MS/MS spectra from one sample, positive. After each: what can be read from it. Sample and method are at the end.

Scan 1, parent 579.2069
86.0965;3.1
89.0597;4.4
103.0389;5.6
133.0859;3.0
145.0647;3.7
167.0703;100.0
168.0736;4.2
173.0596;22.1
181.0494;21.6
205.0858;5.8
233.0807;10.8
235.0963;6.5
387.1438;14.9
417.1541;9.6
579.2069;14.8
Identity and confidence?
The ion is C28H35O13+. Class: Lignan glycosides. (p = 1.00). Retention time: 128 s.
Chance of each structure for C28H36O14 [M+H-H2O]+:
  0.15 COc1cc(C2OCC3(OC4OC(CO)C(O)C(O)C4O)C(c4cc(OC)c(O)c(OC)c4)OCC23)cc(OC)c1O
  0.85 something else
Assigned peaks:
  579.2069 C28H35O13+ (precursor)
  417.1541 C22H25O8+
  387.1438 C21H23O7+
  235.0963 C13H15O4+
  233.0807 C13H13O4+
  205.0858 C12H13O3+
  181.0494 C9H9O4+
  173.0596 C11H9O2+
  167.0703 C9H11O3+
  103.0389 C4H7O3+
  89.0597 C4H9O2+

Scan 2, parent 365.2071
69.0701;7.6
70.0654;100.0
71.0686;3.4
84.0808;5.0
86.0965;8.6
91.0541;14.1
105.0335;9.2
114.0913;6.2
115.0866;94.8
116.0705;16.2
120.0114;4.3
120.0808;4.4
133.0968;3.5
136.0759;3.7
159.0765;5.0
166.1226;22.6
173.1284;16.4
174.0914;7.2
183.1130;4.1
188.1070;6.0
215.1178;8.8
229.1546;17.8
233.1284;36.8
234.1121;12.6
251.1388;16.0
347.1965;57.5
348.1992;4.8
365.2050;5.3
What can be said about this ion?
Level 4: C19H28N2O5 | [M+H]+. Retention time: 130 s.
Assigned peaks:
  365.2050 C19H29N2O5+ (precursor)
  347.1965 C19H27N2O4+ (loss of H2O)
  251.1388 C13H19N2O3+
  234.1121 C13H16NO3+
  233.1284 C13H17N2O2+
  229.1546 C11H21N2O3+
  215.1178 C13H15N2O+
  188.1070 C12H14NO+
  183.1130 C9H15N2O2+
  174.0914 C11H12NO+
  173.1284 C8H17N2O2+
  166.1226 C10H16NO+
  159.0765 C6H11N2O3+
  120.0808 C8H10N+
  116.0705 C5H10NO2+
  115.0866 C5H11N2O+
  114.0913 C6H12NO+
  105.0335 C7H5O+
  91.0541 C7H7+
  86.0965 C5H12N+
  84.0808 C5H10N+
  70.0654 C4H8N+
  69.0701 C5H9+

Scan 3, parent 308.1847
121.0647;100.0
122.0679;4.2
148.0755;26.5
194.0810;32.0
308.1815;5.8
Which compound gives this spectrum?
C17H26NO4+; most likely C17H25NO4 as [M+H]+. No structure assigned. Class: Carboxylic acids and derivatives. (p = 0.99). Retention time: 139 s.
Chance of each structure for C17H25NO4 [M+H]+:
  0.17 CCCCCC(=O)CC(NCCc1ccc(O)cc1)C(=O)O (in silico)
  0.83 something else
Assigned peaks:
  194.0810 C10H12NO3+
  148.0755 C9H10NO+
  121.0647 C8H9O+

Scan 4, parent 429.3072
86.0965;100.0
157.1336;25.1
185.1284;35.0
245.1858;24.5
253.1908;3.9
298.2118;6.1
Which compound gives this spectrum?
C21H41N4O5+; most likely C21H40N4O5 as [M+H]+. No structure assigned. Class: Polypeptides. (p = 0.98). Retention time: 144 s.
Assigned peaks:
  298.2118 C15H28N3O3+
  245.1858 C12H25N2O3+
  185.1284 C9H17N2O2+
  157.1336 C8H17N2O+
  86.0965 C5H12N+

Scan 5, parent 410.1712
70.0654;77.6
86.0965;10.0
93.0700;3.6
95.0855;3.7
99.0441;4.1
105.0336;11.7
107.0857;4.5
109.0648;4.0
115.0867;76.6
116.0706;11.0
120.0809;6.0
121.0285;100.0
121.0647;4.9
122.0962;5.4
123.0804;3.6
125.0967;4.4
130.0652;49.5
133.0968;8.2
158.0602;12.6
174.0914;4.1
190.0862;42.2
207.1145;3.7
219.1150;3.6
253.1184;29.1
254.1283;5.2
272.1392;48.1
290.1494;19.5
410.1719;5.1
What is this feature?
C22H24N3O5+; most likely C22H23N3O5 as [M+H]+. No structure assigned. Class: Carboxylic acids and derivatives. (p = 0.98). Retention time: 145 s.
Assigned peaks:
  410.1719 C22H24N3O5+ (precursor)
  290.1494 C15H20N3O3+
  272.1392 C15H18N3O2+
  254.1283 C15H16N3O+
  253.1184 C12H17N2O4+
  190.0862 C11H12NO2+
  174.0914 C11H12NO+
  158.0602 C10H8NO+
  133.0968 C5H13N2O2+
  130.0652 C9H8N+
  125.0967 C8H13O+
  122.0962 C8H12N+
  121.0647 C8H9O+
  121.0285 C7H5O2+
  120.0809 C8H10N+
  116.0706 C5H10NO2+
  115.0867 C5H11N2O+
  107.0857 C8H11+
  105.0336 C7H5O+
  99.0441 C5H7O2+
  86.0965 C5H12N+
  70.0654 C4H8N+

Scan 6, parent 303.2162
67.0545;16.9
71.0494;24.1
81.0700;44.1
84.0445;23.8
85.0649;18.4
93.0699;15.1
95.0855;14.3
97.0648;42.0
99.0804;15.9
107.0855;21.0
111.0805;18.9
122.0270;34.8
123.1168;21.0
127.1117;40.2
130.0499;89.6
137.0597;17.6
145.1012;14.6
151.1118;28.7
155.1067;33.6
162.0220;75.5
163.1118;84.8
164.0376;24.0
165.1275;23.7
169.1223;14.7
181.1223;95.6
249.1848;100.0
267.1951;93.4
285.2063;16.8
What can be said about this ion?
C16H31O5+; most likely C16H30O5 as [M+H]+. No structure assigned. (p = 0.92). Retention time: 146 s.
Assigned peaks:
  285.2063 C16H29O4+ (loss of H2O)
  267.1951 C16H27O3+ (loss of 2 H2O)
  249.1848 C16H25O2+ (loss of 3 H2O)
  169.1223 C10H17O2+
  165.1275 C11H17O+
  163.1118 C11H15O+
  155.1067 C9H15O2+
  151.1118 C10H15O+
  145.1012 C11H13+
  137.0597 C8H9O2+
  127.1117 C8H15O+
  123.1168 C9H15+
  111.0805 C7H11O+
  107.0855 C8H11+
  99.0804 C6H11O+
  97.0648 C6H9O+
  95.0855 C7H11+
  93.0699 C7H9+
  85.0649 C5H9O+
  81.0700 C6H9+
  71.0494 C4H7O+
  67.0545 C5H7+

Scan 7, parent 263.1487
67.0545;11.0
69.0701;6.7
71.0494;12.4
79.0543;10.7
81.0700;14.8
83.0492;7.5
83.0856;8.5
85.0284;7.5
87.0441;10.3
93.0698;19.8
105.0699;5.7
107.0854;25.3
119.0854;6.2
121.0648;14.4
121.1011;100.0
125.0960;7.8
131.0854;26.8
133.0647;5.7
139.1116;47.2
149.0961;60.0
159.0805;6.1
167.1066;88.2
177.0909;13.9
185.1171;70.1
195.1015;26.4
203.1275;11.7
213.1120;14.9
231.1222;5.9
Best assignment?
C12H23O6+; most likely C12H22O6 as [M+H]+. No structure assigned. (p = 0.99). Retention time: 147 s.
Assigned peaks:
  231.1222 C11H19O5+ (loss of CH4O)
  213.1120 C11H17O4+ (loss of CH6O2)
  203.1275 C10H19O4+ (loss of C2H4O2)
  195.1015 C11H15O3+ (loss of CH8O3)
  185.1171 C10H17O3+ (loss of C2H6O3)
  177.0909 C11H13O2+ (loss of CH10O4)
  167.1066 C10H15O2+ (loss of C2H8O4)
  159.0805 C11H11O+
  149.0961 C10H13O+
  139.1116 C9H15O+
  133.0647 C9H9O+
  131.0854 C10H11+
  125.0960 C8H13O+
  121.1011 C9H13+
  121.0648 C8H9O+
  119.0854 C9H11+
  107.0854 C8H11+
  105.0699 C8H9+
  93.0698 C7H9+
  87.0441 C4H7O2+
  85.0284 C4H5O2+
  83.0856 C6H11+
  83.0492 C5H7O+
  81.0700 C6H9+
  79.0543 C6H7+
  71.0494 C4H7O+
  69.0701 C5H9+
  67.0545 C5H7+

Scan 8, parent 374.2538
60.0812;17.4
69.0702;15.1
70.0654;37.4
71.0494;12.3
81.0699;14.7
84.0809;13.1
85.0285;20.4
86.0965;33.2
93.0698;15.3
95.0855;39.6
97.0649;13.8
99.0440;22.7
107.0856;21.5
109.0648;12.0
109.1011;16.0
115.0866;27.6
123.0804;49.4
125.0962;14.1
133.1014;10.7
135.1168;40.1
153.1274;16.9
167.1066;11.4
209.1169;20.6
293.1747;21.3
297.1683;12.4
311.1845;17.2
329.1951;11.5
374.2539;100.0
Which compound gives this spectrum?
CAR 12:1;O2, C19H35NO6, [M+H]+; acylcarnitine by its class-specific fragments. Retention time: 147 s.
Assigned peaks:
  374.2539 C19H36NO6+ (precursor)
  329.1951 C17H29O6+ (loss of C2H7N)
  311.1845 C17H27O5+ (loss of C2H9NO)
  297.1683 C16H25O5+ (loss of C3H11NO)
  293.1747 C17H25O4+ (loss of C2H11NO2)
  167.1066 C10H15O2+
  153.1274 C10H17O+
  135.1168 C10H15+
  133.1014 C10H13+
  125.0962 C8H13O+
  123.0804 C8H11O+
  109.1011 C8H13+
  109.0648 C7H9O+
  107.0856 C8H11+
  99.0440 C5H7O2+
  97.0649 C6H9O+
  95.0855 C7H11+
  93.0698 C7H9+
  86.0965 C5H12N+
  85.0285 C4H5O2+
  84.0809 C5H10N+
  81.0699 C6H9+
  71.0494 C4H7O+
  70.0654 C4H8N+
  69.0702 C5H9+
  60.0812 C3H10N+

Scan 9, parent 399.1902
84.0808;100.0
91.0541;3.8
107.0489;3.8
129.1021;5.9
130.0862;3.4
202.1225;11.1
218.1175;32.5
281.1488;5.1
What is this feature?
C22H27N2O5+; most likely C22H26N2O5 as [M+H]+. No structure assigned. (p = 0.99). Retention time: 148 s.
Chance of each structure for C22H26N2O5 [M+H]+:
  0.18 O=C(Cc1ccccc1)NCCCCC(NC(=O)Cc1ccc(O)cc1)C(=O)O (in silico)
  0.82 something else
Assigned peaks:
  281.1488 C14H21N2O4+
  218.1175 C13H16NO2+
  202.1225 C13H16NO+
  129.1021 C6H13N2O+
  84.0808 C5H10N+

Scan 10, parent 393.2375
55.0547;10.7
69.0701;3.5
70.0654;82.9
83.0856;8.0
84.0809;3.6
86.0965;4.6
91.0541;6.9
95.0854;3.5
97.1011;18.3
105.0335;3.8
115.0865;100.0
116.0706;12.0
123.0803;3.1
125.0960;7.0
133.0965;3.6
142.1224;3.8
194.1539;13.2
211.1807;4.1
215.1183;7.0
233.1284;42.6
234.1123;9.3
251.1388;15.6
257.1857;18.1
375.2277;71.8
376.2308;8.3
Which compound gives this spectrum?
C21H33N2O5+; most likely C21H32N2O5 as [M+H]+. No structure assigned. (p = 0.97). Retention time: 149 s.
Assigned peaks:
  375.2277 C21H31N2O4+ (loss of H2O)
  257.1857 C13H25N2O3+
  251.1388 C13H19N2O3+
  234.1123 C13H16NO3+
  233.1284 C13H17N2O2+
  215.1183 C13H15N2O+
  211.1807 C12H23N2O+
  194.1539 C12H20NO+
  125.0960 C8H13O+
  116.0706 C5H10NO2+
  115.0865 C5H11N2O+
  97.1011 C7H13+
  91.0541 C7H7+
  86.0965 C5H12N+
  83.0856 C6H11+
  70.0654 C4H8N+
  55.0547 C4H7+

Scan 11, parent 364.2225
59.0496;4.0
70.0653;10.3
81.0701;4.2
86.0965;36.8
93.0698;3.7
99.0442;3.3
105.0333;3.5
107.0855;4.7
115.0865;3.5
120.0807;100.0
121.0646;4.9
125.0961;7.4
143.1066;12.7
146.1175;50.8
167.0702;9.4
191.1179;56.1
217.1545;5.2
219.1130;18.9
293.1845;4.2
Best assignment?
C19H30N3O4+; most likely C19H29N3O4 as [M+H]+. No structure assigned. Class: Polypeptides. (p = 0.95). Retention time: 150 s.
Chance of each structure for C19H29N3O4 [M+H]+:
  0.14 COC(=O)C(CC(C)C)NC(=O)C(Cc1ccccc1)NC(=O)C(C)N (in silico)
  0.86 something else
Assigned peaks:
  293.1845 C16H25N2O3+ (loss of C3H5NO)
  219.1130 C12H15N2O2+
  217.1545 C10H21N2O3+
  191.1179 C11H15N2O+
  167.0702 C9H11O3+
  146.1175 C7H16NO2+
  143.1066 C8H15O2+
  125.0961 C8H13O+
  121.0646 C8H9O+
  120.0807 C8H10N+
  107.0855 C8H11+
  86.0965 C5H12N+
  81.0701 C6H9+
  70.0653 C4H8N+

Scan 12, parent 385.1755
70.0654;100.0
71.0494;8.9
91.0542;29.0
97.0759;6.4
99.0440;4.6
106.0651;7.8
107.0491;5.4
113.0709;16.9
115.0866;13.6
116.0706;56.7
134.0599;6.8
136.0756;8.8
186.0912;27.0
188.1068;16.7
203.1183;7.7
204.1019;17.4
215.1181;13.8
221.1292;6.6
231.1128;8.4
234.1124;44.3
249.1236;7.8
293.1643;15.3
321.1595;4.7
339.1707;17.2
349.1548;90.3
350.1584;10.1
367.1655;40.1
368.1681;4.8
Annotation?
C21H25N2O5+; most likely C21H24N2O5 as [M+H]+. No structure assigned. (p = 0.83). Retention time: 152 s.
Assigned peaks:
  367.1655 C21H23N2O4+ (loss of H2O)
  349.1548 C21H21N2O3+ (loss of 2 H2O)
  339.1707 C20H23N2O3+ (loss of CH2O2)
  321.1595 C20H21N2O2+ (loss of CH2O2 + H2O)
  293.1643 C19H21N2O+ (loss of C2H4O4)
  249.1236 C13H17N2O3+
  234.1124 C13H16NO3+
  231.1128 C13H15N2O2+
  221.1292 C12H17N2O2+
  215.1181 C13H15N2O+
  204.1019 C12H14NO2+
  203.1183 C12H15N2O+
  188.1068 C12H14NO+
  186.0912 C12H12NO+
  136.0756 C8H10NO+
  134.0599 C8H8NO+
  116.0706 C5H10NO2+
  115.0866 C5H11N2O+
  113.0709 C5H9N2O+
  107.0491 C7H7O+
  106.0651 C7H8N+
  99.0440 C5H7O2+
  97.0759 C5H9N2+
  91.0542 C7H7+
  71.0494 C4H7O+
  70.0654 C4H8N+

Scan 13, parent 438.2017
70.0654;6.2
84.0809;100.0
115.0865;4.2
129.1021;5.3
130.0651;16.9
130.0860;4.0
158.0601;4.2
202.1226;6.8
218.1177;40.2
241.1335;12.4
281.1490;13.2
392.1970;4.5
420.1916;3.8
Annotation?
C24H28N3O5+; most likely C24H27N3O5 as [M+H]+. No structure assigned. Class: Carboxylic acids and derivatives. (p = 0.99). Retention time: 152 s.
Assigned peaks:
  392.1970 C23H26N3O3+ (loss of CH2O2)
  281.1490 C14H21N2O4+
  241.1335 C15H17N2O+
  218.1177 C13H16NO2+
  202.1226 C13H16NO+
  158.0601 C10H8NO+
  130.0860 C6H12NO2+
  130.0651 C9H8N+
  129.1021 C6H13N2O+
  115.0865 C5H11N2O+
  84.0809 C5H10N+
  70.0654 C4H8N+

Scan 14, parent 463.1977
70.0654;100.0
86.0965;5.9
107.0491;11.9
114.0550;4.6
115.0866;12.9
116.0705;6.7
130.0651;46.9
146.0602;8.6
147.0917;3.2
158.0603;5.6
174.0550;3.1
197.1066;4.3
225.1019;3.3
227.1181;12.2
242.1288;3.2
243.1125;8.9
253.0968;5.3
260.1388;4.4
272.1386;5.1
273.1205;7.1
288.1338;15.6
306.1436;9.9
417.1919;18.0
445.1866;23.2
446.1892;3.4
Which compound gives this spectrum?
The ion is C25H27N4O5+. (p = 0.97). Retention time: 153 s.
Assigned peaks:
  445.1866 C25H25N4O4+ (loss of H2O)
  417.1919 C24H25N4O3+ (loss of CH2O2)
  306.1436 C15H20N3O4+
  288.1338 C15H18N3O3+
  273.1205 C10H17N4O5+
  272.1386 C15H18N3O2+
  260.1388 C14H18N3O2+
  253.0968 C15H13N2O2+
  243.1125 C14H15N2O2+
  227.1181 C14H15N2O+
  197.1066 C13H13N2+
  158.0603 C10H8NO+
  146.0602 C9H8NO+
  130.0651 C9H8N+
  116.0705 C5H10NO2+
  115.0866 C5H11N2O+
  114.0550 C5H8NO2+
  107.0491 C7H7O+
  86.0965 C5H12N+
  70.0654 C4H8N+

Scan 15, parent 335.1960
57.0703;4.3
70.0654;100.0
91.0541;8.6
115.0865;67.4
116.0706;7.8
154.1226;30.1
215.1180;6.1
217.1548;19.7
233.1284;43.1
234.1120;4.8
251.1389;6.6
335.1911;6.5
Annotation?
Formula only (level 4): ion C18H27N2O4+; adduct uncertain. Retention time: 157 s.
Assigned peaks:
  251.1389 C13H19N2O3+ (loss of C5H8O)
  234.1120 C13H16NO3+
  233.1284 C13H17N2O2+
  217.1548 C10H21N2O3+
  215.1180 C13H15N2O+
  154.1226 C9H16NO+
  116.0706 C5H10NO2+
  115.0865 C5H11N2O+
  91.0541 C7H7+
  70.0654 C4H8N+
  57.0703 C4H9+

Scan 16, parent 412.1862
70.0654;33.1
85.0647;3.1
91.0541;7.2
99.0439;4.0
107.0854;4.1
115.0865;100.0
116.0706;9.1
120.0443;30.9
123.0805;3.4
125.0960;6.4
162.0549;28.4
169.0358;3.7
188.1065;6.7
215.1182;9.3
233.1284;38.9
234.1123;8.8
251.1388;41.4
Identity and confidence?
C22H26N3O5+; most likely C22H25N3O5 as [M+H]+. No structure assigned. Class: Benzene and substituted derivatives. (p = 0.95). Retention time: 159 s.
Assigned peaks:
  251.1388 C13H19N2O3+
  234.1123 C13H16NO3+
  233.1284 C13H17N2O2+
  215.1182 C13H15N2O+
  188.1065 C12H14NO+
  162.0549 C9H8NO2+
  125.0960 C8H13O+
  120.0443 C7H6NO+
  116.0706 C5H10NO2+
  115.0865 C5H11N2O+
  107.0854 C8H11+
  99.0439 C5H7O2+
  91.0541 C7H7+
  70.0654 C4H8N+

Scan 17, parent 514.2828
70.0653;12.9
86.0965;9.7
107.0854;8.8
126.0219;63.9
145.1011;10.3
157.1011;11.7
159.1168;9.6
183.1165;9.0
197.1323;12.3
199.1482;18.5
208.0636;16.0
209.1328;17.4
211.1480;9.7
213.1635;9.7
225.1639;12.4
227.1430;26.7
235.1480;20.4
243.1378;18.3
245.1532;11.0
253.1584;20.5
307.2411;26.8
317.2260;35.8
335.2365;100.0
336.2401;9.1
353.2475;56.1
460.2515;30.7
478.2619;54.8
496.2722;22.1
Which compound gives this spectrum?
C26H44NO7S+; most likely C26H43NO7S as [M+H]+. No structure assigned. Class: Steroids and steroid derivatives. (p = 0.90). Retention time: 160 s.
Chance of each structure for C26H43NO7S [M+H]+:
  0.07 7-oxo-taurodeoxycholate, CC(CCC(=O)NCCS(=O)(=O)O)C1CCC2C3C(=O)CC4CC(O)CCC4(C)C3CC(O)C12C
  0.06 CC(CCC(=O)NCCS(=O)(=O)O)C1CCC2C3C(=O)C(O)C4CC(O)CCC4(C)C3CCC12C (in silico)
  0.87 something else
Assigned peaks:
  496.2722 C26H42NO6S+ (loss of H2O)
  478.2619 C26H40NO5S+ (loss of 2 H2O)
  460.2515 C26H38NO4S+ (loss of 3 H2O)
  353.2475 C24H33O2+
  335.2365 C24H31O+
  317.2260 C24H29+
  307.2411 C23H31+
  253.1584 C18H21O+
  245.1532 C16H21O2+
  243.1378 C16H19O2+
  235.1480 C18H19+
  227.1430 C16H19O+
  225.1639 C17H21+
  213.1635 C16H21+
  211.1480 C16H19+
  209.1328 C16H17+
  208.0636 C7H14NO4S+
  199.1482 C15H19+
  197.1323 C15H17+
  183.1165 C14H15+
  159.1168 C12H15+
  157.1011 C12H13+
  145.1011 C11H13+
  126.0219 C2H8NO3S+
  107.0854 C8H11+
  86.0965 C5H12N+
  70.0653 C4H8N+

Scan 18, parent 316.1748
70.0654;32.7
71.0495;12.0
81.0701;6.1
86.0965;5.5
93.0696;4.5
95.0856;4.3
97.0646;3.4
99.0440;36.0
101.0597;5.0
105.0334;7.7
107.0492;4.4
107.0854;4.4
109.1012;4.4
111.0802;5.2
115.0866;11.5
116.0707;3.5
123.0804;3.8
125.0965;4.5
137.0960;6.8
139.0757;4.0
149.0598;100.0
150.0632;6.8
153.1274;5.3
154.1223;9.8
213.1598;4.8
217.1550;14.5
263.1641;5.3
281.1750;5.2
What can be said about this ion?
The ion is C15H26NO6+. (p = 0.98). Retention time: 162 s.
Assigned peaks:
  154.1223 C9H16NO+
  153.1274 C10H17O+
  149.0598 C9H9O2+
  139.0757 C8H11O2+
  137.0960 C9H13O+
  125.0965 C8H13O+
  111.0802 C7H11O+
  109.1012 C8H13+
  107.0854 C8H11+
  107.0492 C7H7O+
  105.0334 C7H5O+
  101.0597 C5H9O2+
  99.0440 C5H7O2+
  95.0856 C7H11+
  93.0696 C7H9+
  81.0701 C6H9+
  71.0495 C4H7O+

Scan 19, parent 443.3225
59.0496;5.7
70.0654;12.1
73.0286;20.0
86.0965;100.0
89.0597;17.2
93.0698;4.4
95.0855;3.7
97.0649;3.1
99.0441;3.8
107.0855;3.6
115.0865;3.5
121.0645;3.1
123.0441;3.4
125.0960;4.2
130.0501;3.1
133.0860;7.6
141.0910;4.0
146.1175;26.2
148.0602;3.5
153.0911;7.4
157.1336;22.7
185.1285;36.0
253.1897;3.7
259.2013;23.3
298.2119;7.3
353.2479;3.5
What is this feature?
C22H43N4O5+; most likely C22H42N4O5 as [M+H]+. No structure assigned. Class: Polypeptides. (p = 0.93). Retention time: 164 s.
Assigned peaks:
  298.2119 C15H28N3O3+
  259.2013 C13H27N2O3+
  185.1285 C9H17N2O2+
  157.1336 C8H17N2O+
  153.0911 C9H13O2+
  146.1175 C7H16NO2+
  125.0960 C8H13O+
  93.0698 C7H9+
  86.0965 C5H12N+
  73.0286 C3H5O2+
  70.0654 C4H8N+
  59.0496 C3H7O+

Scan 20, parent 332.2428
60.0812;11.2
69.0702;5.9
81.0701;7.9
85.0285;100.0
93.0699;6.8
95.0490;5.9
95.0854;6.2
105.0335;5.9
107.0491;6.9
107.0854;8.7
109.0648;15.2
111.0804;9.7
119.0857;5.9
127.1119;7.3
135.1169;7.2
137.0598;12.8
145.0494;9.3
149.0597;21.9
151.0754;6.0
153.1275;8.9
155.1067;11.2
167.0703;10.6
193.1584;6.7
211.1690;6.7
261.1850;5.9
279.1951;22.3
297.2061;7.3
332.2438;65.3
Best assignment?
Lipid: CAR 10:0;O (C17H33NO5, [M+H]+). Retention time: 164 s.
Assigned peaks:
  332.2438 C17H34NO5+ (precursor)
  297.2061 C17H29O4+ (loss of H2O + NH3)
  279.1951 C17H27O3+ (loss of 2 H2O + NH3)
  261.1850 C17H25O2+ (loss of H9NO3)
  211.1690 C13H23O2+
  167.0703 C9H11O3+
  155.1067 C9H15O2+
  153.1275 C10H17O+
  151.0754 C9H11O2+
  149.0597 C9H9O2+
  145.0494 C6H9O4+
  137.0598 C8H9O2+
  135.1169 C10H15+
  127.1119 C8H15O+
  119.0857 C9H11+
  111.0804 C7H11O+
  109.0648 C7H9O+
  107.0854 C8H11+
  107.0491 C7H7O+
  105.0335 C7H5O+
  95.0854 C7H11+
  95.0490 C6H7O+
  93.0699 C7H9+
  85.0285 C4H5O2+
  81.0701 C6H9+
  69.0702 C5H9+
  60.0812 C3H10N+

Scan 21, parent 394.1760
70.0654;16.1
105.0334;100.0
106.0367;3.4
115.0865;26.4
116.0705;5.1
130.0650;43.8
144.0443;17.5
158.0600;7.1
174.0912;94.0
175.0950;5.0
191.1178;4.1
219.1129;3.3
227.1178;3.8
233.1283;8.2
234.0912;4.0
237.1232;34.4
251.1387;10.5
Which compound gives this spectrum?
C22H24N3O4+; most likely C22H23N3O4 as [M+H]+. No structure assigned. (p = 0.99). Retention time: 165 s.
Chance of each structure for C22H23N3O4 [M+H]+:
  0.12 O=C(Cc1c[nH]c2ccccc12)NC(CCCNC(=O)c1ccccc1)C(=O)O (in silico)
  0.07 O=C(Cc1c[nH]c2ccccc12)NCCCC(NC(=O)c1ccccc1)C(=O)O (in silico)
  0.81 something else
Assigned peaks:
  251.1387 C13H19N2O3+
  237.1232 C12H17N2O3+
  233.1283 C13H17N2O2+
  191.1178 C11H15N2O+
  174.0912 C11H12NO+
  158.0600 C10H8NO+
  144.0443 C9H6NO+
  130.0650 C9H8N+
  116.0705 C5H10NO2+
  115.0865 C5H11N2O+
  105.0334 C7H5O+
  70.0654 C4H8N+

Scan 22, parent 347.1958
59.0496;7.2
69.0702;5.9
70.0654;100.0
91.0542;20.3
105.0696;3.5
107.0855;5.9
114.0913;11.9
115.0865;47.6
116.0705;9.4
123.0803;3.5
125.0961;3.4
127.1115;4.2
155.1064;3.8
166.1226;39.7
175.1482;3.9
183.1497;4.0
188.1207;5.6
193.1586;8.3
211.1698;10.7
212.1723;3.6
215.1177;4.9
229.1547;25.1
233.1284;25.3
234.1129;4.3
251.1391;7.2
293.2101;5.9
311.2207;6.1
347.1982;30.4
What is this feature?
Best formula C19H26N2O4 as [M+H]+; not identified further. Retention time: 167 s.
Assigned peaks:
  347.1982 C19H27N2O4+ (precursor)
  251.1391 C13H19N2O3+ (loss of C6H8O)
  234.1129 C13H16NO3+
  233.1284 C13H17N2O2+
  229.1547 C11H21N2O3+
  215.1177 C13H15N2O+
  211.1698 C13H23O2+
  193.1586 C13H21O+
  166.1226 C10H16NO+
  127.1115 C8H15O+
  116.0705 C5H10NO2+
  115.0865 C5H11N2O+
  114.0913 C6H12NO+
  107.0855 C8H11+
  91.0542 C7H7+
  70.0654 C4H8N+
  69.0702 C5H9+
  59.0496 C3H7O+

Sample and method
Source given for the study: environmental samples
Mass spectrometer: Q Exactive
Preparation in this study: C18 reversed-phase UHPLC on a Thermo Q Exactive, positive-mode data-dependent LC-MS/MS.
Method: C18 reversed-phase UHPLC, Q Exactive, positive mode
Dataset: EMP 500 Metabolomics
Repository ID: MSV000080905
